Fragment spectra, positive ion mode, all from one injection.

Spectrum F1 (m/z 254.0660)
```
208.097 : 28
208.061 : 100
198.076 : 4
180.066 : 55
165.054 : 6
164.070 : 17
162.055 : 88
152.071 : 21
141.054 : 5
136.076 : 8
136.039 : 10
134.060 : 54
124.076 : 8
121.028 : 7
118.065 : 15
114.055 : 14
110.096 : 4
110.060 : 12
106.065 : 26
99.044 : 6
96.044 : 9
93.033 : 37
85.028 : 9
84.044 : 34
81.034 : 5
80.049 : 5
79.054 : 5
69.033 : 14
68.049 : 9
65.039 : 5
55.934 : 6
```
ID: The ion is C11H12NO6+. It comes off at 2.5 min.
Peak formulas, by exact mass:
  m/z 208.061 C10H10NO4+ (loss of CH2O2)
  m/z 198.076 C9H12NO4+ (loss of C2O2)
  m/z 180.066 C9H10NO3+ (loss of C2H2O3)
  m/z 165.054 C9H9O3+ (loss of C2H3NO3)
  m/z 164.070 C9H10NO2+ (loss of C2H2O4)
  m/z 162.055 C9H8NO2+ (loss of C2H4O4)
  m/z 152.071 C8H10NO2+
  m/z 141.054 C7H9O3+
  m/z 136.076 C8H10NO+
  m/z 136.039 C7H6NO2+
  m/z 134.060 C8H8NO+
  m/z 124.076 C7H10NO+
  m/z 121.028 C7H5O2+
  m/z 118.065 C8H8N+
  m/z 114.055 C5H8NO2+
  m/z 110.060 C6H8NO+
  m/z 106.065 C7H8N+
  m/z 99.044 C5H7O2+
  m/z 96.044 C5H6NO+
  m/z 93.033 C6H5O+
  m/z 85.028 C4H5O2+
  m/z 84.044 C4H6NO+
  m/z 81.034 C5H5O+
  m/z 80.049 C5H6N+
  m/z 79.054 C6H7+
  m/z 69.033 C4H5O+
  m/z 68.049 C4H6N+
  m/z 65.039 C5H5+

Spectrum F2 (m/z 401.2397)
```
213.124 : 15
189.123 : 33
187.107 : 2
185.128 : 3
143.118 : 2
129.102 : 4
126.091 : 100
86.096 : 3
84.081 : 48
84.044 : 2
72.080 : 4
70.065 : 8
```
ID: C18H33N4O6+; most likely C18H32N4O6 as [M+H]+. No structure assigned. Likely class: Carboxylic acids and derivatives. It comes off at 2.3 min.
Peak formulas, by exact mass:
  m/z 213.124 C10H17N2O3+
  m/z 189.123 C8H17N2O3+
  m/z 126.091 C7H12NO+
  m/z 84.081 C5H10N+
  m/z 72.080 C4H10N+
  m/z 70.065 C4H8N+
Structure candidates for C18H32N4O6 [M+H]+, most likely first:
  0.43 CC(=O)NCCCCC(NC(=O)C(CCCCNC(C)=O)NC(C)=O)C(=O)O
  0.57 none of these

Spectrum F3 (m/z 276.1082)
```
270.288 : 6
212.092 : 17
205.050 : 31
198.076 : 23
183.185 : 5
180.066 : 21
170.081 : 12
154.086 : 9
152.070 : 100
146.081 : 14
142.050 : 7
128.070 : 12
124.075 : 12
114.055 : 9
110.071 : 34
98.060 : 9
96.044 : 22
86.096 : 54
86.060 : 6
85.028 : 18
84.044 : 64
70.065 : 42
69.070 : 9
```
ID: The ion is C11H18NO7+. It comes off at 2.3 min.
Peak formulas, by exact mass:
  m/z 212.092 C10H14NO4+ (loss of CH2O2 + H2O)
  m/z 205.050 C11H9O4+ (loss of H9NO3)
  m/z 198.076 C9H12NO4+ (loss of C2H6O3)
  m/z 180.066 C9H10NO3+ (loss of C2H8O4)
  m/z 170.081 C8H12NO3+
  m/z 154.086 C8H12NO2+
  m/z 152.070 C8H10NO2+
  m/z 146.081 C6H12NO3+
  m/z 142.050 C6H8NO3+
  m/z 128.070 C6H10NO2+
  m/z 124.075 C7H10NO+
  m/z 114.055 C5H8NO2+
  m/z 98.060 C5H8NO+
  m/z 96.044 C5H6NO+
  m/z 86.096 C5H12N+
  m/z 86.060 C4H8NO+
  m/z 85.028 C4H5O2+
  m/z 84.044 C4H6NO+
  m/z 70.065 C4H8N+
  m/z 69.070 C5H9+

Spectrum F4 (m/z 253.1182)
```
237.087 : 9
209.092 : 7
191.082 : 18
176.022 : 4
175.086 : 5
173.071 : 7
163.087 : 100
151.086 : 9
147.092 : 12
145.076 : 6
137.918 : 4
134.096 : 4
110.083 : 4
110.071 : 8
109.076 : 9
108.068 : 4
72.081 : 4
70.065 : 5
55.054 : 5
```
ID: C12H17N2O4+; most likely C12H16N2O4 as [M+H]+. No structure assigned. It comes off at 2.4 min.
Peak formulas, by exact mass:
  m/z 237.087 C11H13N2O4+ (loss of CH4)
  m/z 209.092 C10H13N2O3+ (loss of C2H4O)
  m/z 191.082 C10H11N2O2+ (loss of C2H6O2)
  m/z 175.086 C10H11N2O+ (loss of C2H6O3)
  m/z 173.071 C10H9N2O+ (loss of C2H8O3)
  m/z 163.087 C9H11N2O+ (loss of C3H6O3)
  m/z 151.086 C8H11N2O+
  m/z 147.092 C9H11N2+
  m/z 145.076 C9H9N2+
  m/z 134.096 C9H12N+
  m/z 109.076 C6H9N2+
  m/z 72.081 C4H10N+
  m/z 70.065 C4H8N+
  m/z 55.054 C4H7+

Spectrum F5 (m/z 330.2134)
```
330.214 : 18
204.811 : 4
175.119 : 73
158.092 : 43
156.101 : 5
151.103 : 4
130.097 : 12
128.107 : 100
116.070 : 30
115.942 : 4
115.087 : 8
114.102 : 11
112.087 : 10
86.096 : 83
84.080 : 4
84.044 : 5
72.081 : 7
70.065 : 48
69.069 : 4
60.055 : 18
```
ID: C14H28N5O4+; most likely C14H27N5O4 as [M+H]+. No structure assigned. It comes off at 2.4 min.
Peak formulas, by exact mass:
  m/z 330.214 C14H28N5O4+ precursor
  m/z 175.119 C6H15N4O2+
  m/z 158.092 C6H12N3O2+
  m/z 156.101 C8H14NO2+
  m/z 130.097 C5H12N3O+
  m/z 128.107 C7H14NO+
  m/z 116.070 C5H10NO2+
  m/z 115.087 C5H11N2O+
  m/z 114.102 C5H12N3+
  m/z 112.087 C5H10N3+
  m/z 86.096 C5H12N+
  m/z 84.080 C5H10N+
  m/z 84.044 C4H6NO+
  m/z 72.081 C4H10N+
  m/z 70.065 C4H8N+

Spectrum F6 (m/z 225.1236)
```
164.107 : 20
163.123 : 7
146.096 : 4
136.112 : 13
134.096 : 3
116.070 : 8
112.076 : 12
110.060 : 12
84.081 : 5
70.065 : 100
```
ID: C11H17N2O3+; most likely C11H16N2O3 as [M+H]+. No structure assigned. It comes off at 2.4 min.
Peak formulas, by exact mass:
  m/z 164.107 C10H14NO+ (loss of CH3NO2)
  m/z 163.123 C10H15N2+ (loss of CH2O3)
  m/z 146.096 C10H12N+ (loss of CH5NO3)
  m/z 136.112 C9H14N+ (loss of C2H3NO3)
  m/z 116.070 C5H10NO2+
  m/z 112.076 C6H10NO+
  m/z 110.060 C6H8NO+
  m/z 84.081 C5H10N+
  m/z 70.065 C4H8N+

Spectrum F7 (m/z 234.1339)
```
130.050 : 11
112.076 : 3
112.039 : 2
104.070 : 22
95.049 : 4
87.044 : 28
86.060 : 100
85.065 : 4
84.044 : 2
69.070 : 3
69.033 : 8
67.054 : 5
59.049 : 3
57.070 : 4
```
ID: [M+H]+, C10H19NO5, CC(C)(CO)C(O)C(=O)NCCCC(=O)O, Hopantenic acid [level 2]. It comes off at 2.4 min.
Peak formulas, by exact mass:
  m/z 130.050 C5H8NO3+
  m/z 112.076 C6H10NO+
  m/z 112.039 C5H6NO2+
  m/z 104.070 C4H10NO2+
  m/z 95.049 C6H7O+
  m/z 87.044 C4H7O2+
  m/z 86.060 C4H8NO+
  m/z 85.065 C5H9O+
  m/z 84.044 C4H6NO+
  m/z 69.070 C5H9+
  m/z 69.033 C4H5O+
  m/z 67.054 C5H7+
  m/z 59.049 C3H7O+
  m/z 57.070 C4H9+

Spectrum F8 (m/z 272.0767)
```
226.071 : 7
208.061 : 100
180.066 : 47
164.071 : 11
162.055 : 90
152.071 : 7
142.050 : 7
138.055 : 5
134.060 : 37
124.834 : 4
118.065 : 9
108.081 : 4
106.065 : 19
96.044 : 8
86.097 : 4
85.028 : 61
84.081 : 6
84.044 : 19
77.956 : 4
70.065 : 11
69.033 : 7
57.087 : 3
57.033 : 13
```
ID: C11H14NO7+; most likely C11H13NO7 as [M+H]+. No structure assigned. It comes off at 2.5 min.
Peak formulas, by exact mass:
  m/z 226.071 C10H12NO5+ (loss of CH2O2)
  m/z 208.061 C10H10NO4+ (loss of CH2O2 + H2O)
  m/z 180.066 C9H10NO3+ (loss of C2H4O4)
  m/z 164.071 C9H10NO2+
  m/z 162.055 C9H8NO2+
  m/z 152.071 C8H10NO2+
  m/z 142.050 C6H8NO3+
  m/z 138.055 C7H8NO2+
  m/z 134.060 C8H8NO+
  m/z 118.065 C8H8N+
  m/z 108.081 C7H10N+
  m/z 106.065 C7H8N+
  m/z 96.044 C5H6NO+
  m/z 85.028 C4H5O2+
  m/z 84.081 C5H10N+
  m/z 84.044 C4H6NO+
  m/z 70.065 C4H8N+
  m/z 69.033 C4H5O+
  m/z 57.033 C3H5O+

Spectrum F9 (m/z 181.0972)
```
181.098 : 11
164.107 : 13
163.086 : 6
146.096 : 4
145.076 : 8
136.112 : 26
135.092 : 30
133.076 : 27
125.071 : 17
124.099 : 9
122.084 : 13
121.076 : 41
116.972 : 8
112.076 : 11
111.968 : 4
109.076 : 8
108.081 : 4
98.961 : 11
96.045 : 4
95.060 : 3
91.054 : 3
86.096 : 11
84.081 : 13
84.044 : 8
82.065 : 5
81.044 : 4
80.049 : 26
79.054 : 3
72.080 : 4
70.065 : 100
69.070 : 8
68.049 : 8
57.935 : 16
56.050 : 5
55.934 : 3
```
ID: The ion is C9H13N2O2+. It comes off at 2.4 min.
Peak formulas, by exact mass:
  m/z 181.098 C9H13N2O2+ precursor
  m/z 163.086 C9H11N2O+ (loss of H2O)
  m/z 145.076 C9H9N2+ (loss of 2 H2O)
  m/z 135.092 C8H11N2+ (loss of CH2O2)
  m/z 133.076 C8H9N2+ (loss of CH4O2)
  m/z 125.071 C6H9N2O+ (loss of C3H4O)
  m/z 122.084 C7H10N2+•
  m/z 121.076 C7H9N2+ (loss of C2H4O2)
  m/z 112.076 C6H10NO+ (loss of C3H3NO)
  m/z 109.076 C6H9N2+ (loss of C3H4O2)
  m/z 84.081 C5H10N+ (loss of C4H3NO2)
  m/z 84.044 C4H6NO+ (loss of C5H7NO)
  m/z 82.065 C5H8N+ (loss of C4H5NO2)
  m/z 81.044 C4H5N2+
  m/z 80.049 C5H6N+
  m/z 72.080 C4H10N+
  m/z 70.065 C4H8N+
  m/z 69.070 C5H9+
  m/z 68.049 C4H6N+
  m/z 56.050 C3H6N+

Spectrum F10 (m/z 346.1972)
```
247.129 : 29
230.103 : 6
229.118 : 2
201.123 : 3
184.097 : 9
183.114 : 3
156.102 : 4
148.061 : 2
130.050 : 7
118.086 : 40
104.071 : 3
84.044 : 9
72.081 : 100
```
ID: C15H28N3O6+; most likely C15H27N3O6 as [M+H]+. No structure assigned. It comes off at 2.4 min.
Peak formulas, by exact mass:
  m/z 247.129 C10H19N2O5+ (loss of C5H9NO)
  m/z 230.103 C10H16NO5+
  m/z 184.097 C9H14NO3+
  m/z 130.050 C5H8NO3+
  m/z 118.086 C5H12NO2+
  m/z 84.044 C4H6NO+
  m/z 72.081 C4H10N+
Structure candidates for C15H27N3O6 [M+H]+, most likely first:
  0.19 CC(C)C(N)C(=O)NC(CCC(=O)NC(C(=O)O)C(C)C)C(=O)O (in silico)
  0.03 Val-Glu-Val, CC(C)C(N)C(=O)NC(CCC(=O)O)C(=O)NC(C(=O)O)C(C)C
  0.78 none of these

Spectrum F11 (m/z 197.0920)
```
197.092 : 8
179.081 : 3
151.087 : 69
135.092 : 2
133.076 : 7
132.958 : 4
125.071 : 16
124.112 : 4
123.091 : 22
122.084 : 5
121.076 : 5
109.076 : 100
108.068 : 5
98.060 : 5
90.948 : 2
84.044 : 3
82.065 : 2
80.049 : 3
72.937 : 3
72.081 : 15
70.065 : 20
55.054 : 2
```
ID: C9H13N2O3+; most likely C9H12N2O3 as [M+H]+. No structure assigned. It comes off at 2.4 min.
Peak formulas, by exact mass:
  m/z 197.092 C9H13N2O3+ precursor
  m/z 151.087 C8H11N2O+ (loss of CH2O2)
  m/z 133.076 C8H9N2+ (loss of CH2O2 + H2O)
  m/z 125.071 C6H9N2O+ (loss of C3H4O2)
  m/z 123.091 C7H11N2+ (loss of C2H2O3)
  m/z 121.076 C7H9N2+ (loss of C2H4O3)
  m/z 109.076 C6H9N2+ (loss of C3H4O3)
  m/z 98.060 C5H8NO+ (loss of C4H5NO2)
  m/z 72.081 C4H10N+
  m/z 70.065 C4H8N+
Structure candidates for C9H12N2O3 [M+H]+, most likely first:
  0.11 2-hydroxy-2-methyl-3-(5-methylpyrazin-2-yl)propanoic acid, Cc1cnc(CC(C)(O)C(=O)O)cn1
  0.89 none of these

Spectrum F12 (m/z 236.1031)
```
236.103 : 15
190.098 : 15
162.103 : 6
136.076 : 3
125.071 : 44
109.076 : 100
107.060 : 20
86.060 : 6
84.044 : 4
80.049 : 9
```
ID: C11H14N3O3+; most likely C11H13N3O3 as [M+H]+. No structure assigned. It comes off at 2.4 min.
Peak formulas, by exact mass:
  m/z 236.103 C11H14N3O3+ precursor
  m/z 190.098 C10H12N3O+ (loss of CH2O2)
  m/z 162.103 C9H12N3+ (loss of C2H2O3)
  m/z 125.071 C6H9N2O+
  m/z 109.076 C6H9N2+
  m/z 107.060 C6H7N2+
  m/z 86.060 C4H8NO+
  m/z 80.049 C5H6N+
Structure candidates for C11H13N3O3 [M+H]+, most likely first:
  0.14 Cc1cnc(CN2C(=O)CCC2C(=O)O)cn1 (in silico)
  0.03 Cc1nccnc1CN1C(=O)CCC1C(=O)O (in silico)
  0.83 none of these

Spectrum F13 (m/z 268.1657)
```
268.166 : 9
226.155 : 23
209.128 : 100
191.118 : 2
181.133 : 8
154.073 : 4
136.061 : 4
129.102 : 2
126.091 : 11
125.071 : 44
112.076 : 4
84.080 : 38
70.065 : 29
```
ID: The ion is C13H22N3O3+. Likely class: Carboxylic acids and derivatives. It comes off at 2.4 min.
Peak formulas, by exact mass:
  m/z 268.166 C13H22N3O3+ precursor
  m/z 226.155 C11H20N3O2+ (loss of C2H2O)
  m/z 209.128 C11H17N2O2+ (loss of C2H5NO)
  m/z 181.133 C10H17N2O+ (loss of C3H5NO2)
  m/z 126.091 C7H12NO+
  m/z 125.071 C6H9N2O+
  m/z 84.080 C5H10N+
  m/z 70.065 C4H8N+

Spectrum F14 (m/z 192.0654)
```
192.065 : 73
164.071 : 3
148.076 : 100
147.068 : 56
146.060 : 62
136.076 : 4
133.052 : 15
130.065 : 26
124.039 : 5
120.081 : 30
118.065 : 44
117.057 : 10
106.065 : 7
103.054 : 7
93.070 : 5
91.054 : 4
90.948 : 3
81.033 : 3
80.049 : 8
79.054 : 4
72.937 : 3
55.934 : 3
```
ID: C10H10NO3+; most likely C10H9NO3 as [M+H]+. No structure assigned. It comes off at 2.3 min.
Peak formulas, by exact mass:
  m/z 192.065 C10H10NO3+ precursor
  m/z 148.076 C9H10NO+ (loss of CO2)
  m/z 147.068 C9H9NO+•
  m/z 146.060 C9H8NO+ (loss of CH2O2)
  m/z 133.052 C8H7NO+•
  m/z 130.065 C9H8N+ (loss of CH2O3)
  m/z 124.039 C6H6NO2+ (loss of C4H4O)
  m/z 120.081 C8H10N+ (loss of C2O3)
  m/z 118.065 C8H8N+ (loss of C2H2O3)
  m/z 106.065 C7H8N+ (loss of C3H2O3)
  m/z 103.054 C8H7+ (loss of C2H3NO3)
  m/z 93.070 C7H9+ (loss of C3HNO3)
  m/z 91.054 C7H7+
  m/z 80.049 C5H6N+

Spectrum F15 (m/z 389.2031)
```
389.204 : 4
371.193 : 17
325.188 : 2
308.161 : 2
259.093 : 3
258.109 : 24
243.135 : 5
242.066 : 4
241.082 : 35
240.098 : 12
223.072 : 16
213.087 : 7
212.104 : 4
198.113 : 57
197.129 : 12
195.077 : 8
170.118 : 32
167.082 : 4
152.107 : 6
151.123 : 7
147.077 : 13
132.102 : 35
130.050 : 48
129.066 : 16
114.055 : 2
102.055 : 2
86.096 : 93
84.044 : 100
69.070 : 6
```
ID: C16H29N4O7+; most likely C16H28N4O7 as [M+H]+. No structure assigned. It comes off at 2.4 min.
Peak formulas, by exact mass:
  m/z 389.204 C16H29N4O7+ precursor
  m/z 371.193 C16H27N4O6+ (loss of H2O)
  m/z 258.109 C10H16N3O5+
  m/z 243.135 C11H19N2O4+
  m/z 241.082 C10H13N2O5+
  m/z 240.098 C10H14N3O4+
  m/z 213.087 C9H13N2O4+
  m/z 198.113 C10H16NO3+
  m/z 197.129 C10H17N2O2+
  m/z 195.077 C9H11N2O3+
  m/z 170.118 C9H16NO2+
  m/z 152.107 C9H14NO+
  m/z 151.123 C9H15N2+
  m/z 147.077 C5H11N2O3+
  m/z 132.102 C6H14NO2+
  m/z 130.050 C5H8NO3+
  m/z 129.066 C5H9N2O2+
  m/z 86.096 C5H12N+
  m/z 84.044 C4H6NO+
  m/z 69.070 C5H9+
Structure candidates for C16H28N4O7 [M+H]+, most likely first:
  0.13 Glu-Gln-Leu, CC(C)CC(NC(=O)C(CCC(N)=O)NC(=O)C(N)CCC(=O)O)C(=O)O
  0.87 none of these

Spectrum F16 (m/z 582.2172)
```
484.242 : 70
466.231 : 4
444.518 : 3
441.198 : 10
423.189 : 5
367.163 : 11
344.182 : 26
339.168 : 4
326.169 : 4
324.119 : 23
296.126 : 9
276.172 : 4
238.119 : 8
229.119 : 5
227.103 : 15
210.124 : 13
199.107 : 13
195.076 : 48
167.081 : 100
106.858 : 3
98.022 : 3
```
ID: C21H37N5O12P+; most likely C21H36N5O12P as [M+H]+. No structure assigned. It comes off at 2.3 min.
Peak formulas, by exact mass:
  m/z 423.189 C17H32N2O8P+
  m/z 339.168 C13H28N2O6P+
  m/z 238.119 C11H16N3O3+
  m/z 227.103 C10H15N2O4+
  m/z 199.107 C9H15N2O3+
  m/z 195.076 C9H11N2O3+
  m/z 167.081 C8H11N2O2+

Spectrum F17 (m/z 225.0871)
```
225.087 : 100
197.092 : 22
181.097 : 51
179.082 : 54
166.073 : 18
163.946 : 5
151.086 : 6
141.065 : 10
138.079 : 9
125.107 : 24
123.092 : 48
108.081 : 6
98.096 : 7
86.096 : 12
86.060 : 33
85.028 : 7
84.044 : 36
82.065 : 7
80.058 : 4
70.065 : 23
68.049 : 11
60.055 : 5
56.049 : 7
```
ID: The ion is C10H13N2O4+. It comes off at 2.3 min.
Peak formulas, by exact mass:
  m/z 225.087 C10H13N2O4+ precursor
  m/z 197.092 C9H13N2O3+ (loss of CO)
  m/z 181.097 C9H13N2O2+ (loss of CO2)
  m/z 179.082 C9H11N2O2+ (loss of CH2O2)
  m/z 166.073 C8H10N2O2+•
  m/z 151.086 C8H11N2O+ (loss of C2H2O3)
  m/z 141.065 C6H9N2O2+ (loss of C4H4O2)
  m/z 138.079 C7H10N2O+•
  m/z 125.107 C7H13N2+ (loss of C3O4)
  m/z 123.092 C7H11N2+
  m/z 108.081 C7H10N+
  m/z 86.060 C4H8NO+
  m/z 85.028 C4H5O2+
  m/z 84.044 C4H6NO+
  m/z 82.065 C5H8N+
  m/z 70.065 C4H8N+
  m/z 68.049 C4H6N+
  m/z 56.049 C3H6N+

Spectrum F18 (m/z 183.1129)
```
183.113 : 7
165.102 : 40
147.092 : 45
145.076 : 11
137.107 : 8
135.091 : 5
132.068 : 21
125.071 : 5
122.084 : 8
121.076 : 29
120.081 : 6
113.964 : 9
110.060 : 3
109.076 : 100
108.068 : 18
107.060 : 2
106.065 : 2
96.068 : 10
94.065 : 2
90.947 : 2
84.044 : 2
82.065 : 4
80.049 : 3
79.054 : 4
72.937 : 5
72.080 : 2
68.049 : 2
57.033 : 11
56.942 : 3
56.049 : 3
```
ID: C9H15N2O2+; most likely C9H14N2O2 as [M+H]+. No structure assigned. It comes off at 2.2 min.
Peak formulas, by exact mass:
  m/z 183.113 C9H15N2O2+ precursor
  m/z 165.102 C9H13N2O+ (loss of H2O)
  m/z 147.092 C9H11N2+ (loss of 2 H2O)
  m/z 137.107 C8H13N2+ (loss of CH2O2)
  m/z 135.091 C8H11N2+ (loss of CH4O2)
  m/z 132.068 C8H8N2+•
  m/z 125.071 C6H9N2O+ (loss of C3H6O)
  m/z 121.076 C7H9N2+ (loss of C2H6O2)
  m/z 120.081 C8H10N+ (loss of CH5NO2)
  m/z 109.076 C6H9N2+ (loss of C3H6O2)
  m/z 108.068 C6H8N2+•
  m/z 79.054 C6H7+
  m/z 57.033 C3H5O+

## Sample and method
Sample origin: Amycolatopsis japonicum
Acquired on: Orbitrap ID-X
Preparation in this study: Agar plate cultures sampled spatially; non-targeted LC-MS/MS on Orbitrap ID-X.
Setting: agar plate
Genotype: EDDS gene deletion mutant
Data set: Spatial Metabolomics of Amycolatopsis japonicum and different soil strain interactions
